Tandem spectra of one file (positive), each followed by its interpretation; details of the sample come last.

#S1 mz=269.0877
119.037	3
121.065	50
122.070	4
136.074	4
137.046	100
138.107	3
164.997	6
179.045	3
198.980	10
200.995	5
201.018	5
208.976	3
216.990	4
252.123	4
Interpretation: Likely formula C10H12N4O5 ([M+H]+, ion C10H13N4O5+). Retention 0.6 min.
Assigned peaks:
  m/z 121.065 C8H9O+ (loss of C2H4N4O4)
  m/z 137.046 C5H5N4O+ (loss of C5H8O4)
Chance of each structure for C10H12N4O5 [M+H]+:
  Inosine, O=c1nc[nH]c2c1ncn2C1OC(CO)C(O)C1O (0.24)
  Allopurinol riboside, OCC1OC(n2ncc3c(O)ncnc32)C(O)C1O (0.10)
  2-(hydroxymethyl)-5-(7H-purin-6-yloxy)oxolane-3,4-diol, OCC1OC(Oc2ncnc3nc[nH]c23)C(O)C1O (0.04)
  none of these (0.62)

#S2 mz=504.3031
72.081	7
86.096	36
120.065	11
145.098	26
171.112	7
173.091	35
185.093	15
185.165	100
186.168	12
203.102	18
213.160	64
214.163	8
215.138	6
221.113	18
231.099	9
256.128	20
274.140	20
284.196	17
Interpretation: Likely formula C22H41N5O8 ([M+H]+, ion C22H42N5O8+). Retention 3.2 min.
Assigned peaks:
  m/z 72.081 C4H10N+
  m/z 86.096 C5H12N+
  m/z 120.065 C4H10NO3+
  m/z 145.098 C6H13N2O2+
  m/z 171.112 C8H15N2O2+
  m/z 173.091 C7H13N2O3+
  m/z 185.093 C8H13N2O3+
  m/z 185.165 C10H21N2O+
  m/z 203.102 C8H15N2O4+
  m/z 213.160 C11H21N2O2+
  m/z 215.138 C10H19N2O3+
  m/z 221.113 C8H17N2O5+
  m/z 256.128 C11H18N3O4+
  m/z 274.140 C11H20N3O5+
  m/z 284.196 C14H26N3O3+

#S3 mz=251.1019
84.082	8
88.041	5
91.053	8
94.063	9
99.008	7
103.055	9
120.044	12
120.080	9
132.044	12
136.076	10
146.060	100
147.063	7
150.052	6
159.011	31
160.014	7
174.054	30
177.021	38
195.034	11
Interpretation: Likely formula C12H14N2O4 ([M+H]+, ion C12H15N2O4+). Retention 3.6 min.
Assigned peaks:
  m/z 84.082 C5H10N+ (loss of C7H5NO4)
  m/z 91.053 C7H7+ (loss of C5H8N2O4)
  m/z 99.008 C4H3O3+ (loss of C8H12N2O)
  m/z 103.055 C8H7+ (loss of C4H8N2O4)
  m/z 120.044 C7H6NO+ (loss of C5H9NO3)
  m/z 120.080 C8H10N+ (loss of C4H5NO4)
  m/z 132.044 C8H6NO+ (loss of C4H9NO3)
  m/z 136.076 C8H10NO+ (loss of C4H5NO3)
  m/z 146.060 C9H8NO+ (loss of C3H7NO3)
Chance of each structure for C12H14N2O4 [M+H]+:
  2-acetamido-4-(2-aminophenyl)-4-oxobutanoic acid, CC(=O)NC(CC(=O)c1ccccc1N)C(=O)O (0.10)
  4-(2-acetamidophenyl)-2-amino-4-oxobutanoic acid, CC(=O)Nc1ccccc1C(=O)CC(N)C(=O)O (0.06)
  none of these (0.84)

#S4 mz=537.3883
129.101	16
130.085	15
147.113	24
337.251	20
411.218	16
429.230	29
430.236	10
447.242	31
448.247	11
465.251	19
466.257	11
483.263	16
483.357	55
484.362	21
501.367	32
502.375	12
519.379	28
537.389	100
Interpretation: Likely formula C30H52N2O6 ([M+H]+, ion C30H53N2O6+). Retention 4.7 min.
Assigned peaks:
  m/z 129.101 C6H13N2O+
  m/z 130.085 C6H12NO2+
  m/z 147.113 C6H15N2O2+
  m/z 483.357 C30H47N2O3+ (loss of 3 H2O)
  m/z 501.367 C30H49N2O4+ (loss of 2 H2O)
  m/z 502.375 C30H50N2O4+•
  m/z 519.379 C30H51N2O5+ (loss of H2O)
  m/z 537.389 C30H53N2O6+ (precursor)
Chance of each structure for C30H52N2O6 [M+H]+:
  Lys-CA, CC(CCC(=O)NC(CCCCN)C(=O)O)C1CCC2C3C(O)CC4CC(O)CCC4(C)C3CC(O)C12C (0.30)
  none of these (0.70)

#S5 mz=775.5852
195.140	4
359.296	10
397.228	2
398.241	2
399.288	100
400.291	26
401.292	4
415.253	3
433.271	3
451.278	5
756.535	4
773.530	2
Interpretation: Ion formula C48H80NaO6+; adduct and structure open. Another ion of the same compound would help confirm this. Retention 7.3 min.

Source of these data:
Source: Acinonyx jubatus
Acquired on: maXis
Material: feces
Method: C18 positive ESI maXis
Health: healthy
Time: Pre-transition
Treatment: diet change to new meat diet
Project: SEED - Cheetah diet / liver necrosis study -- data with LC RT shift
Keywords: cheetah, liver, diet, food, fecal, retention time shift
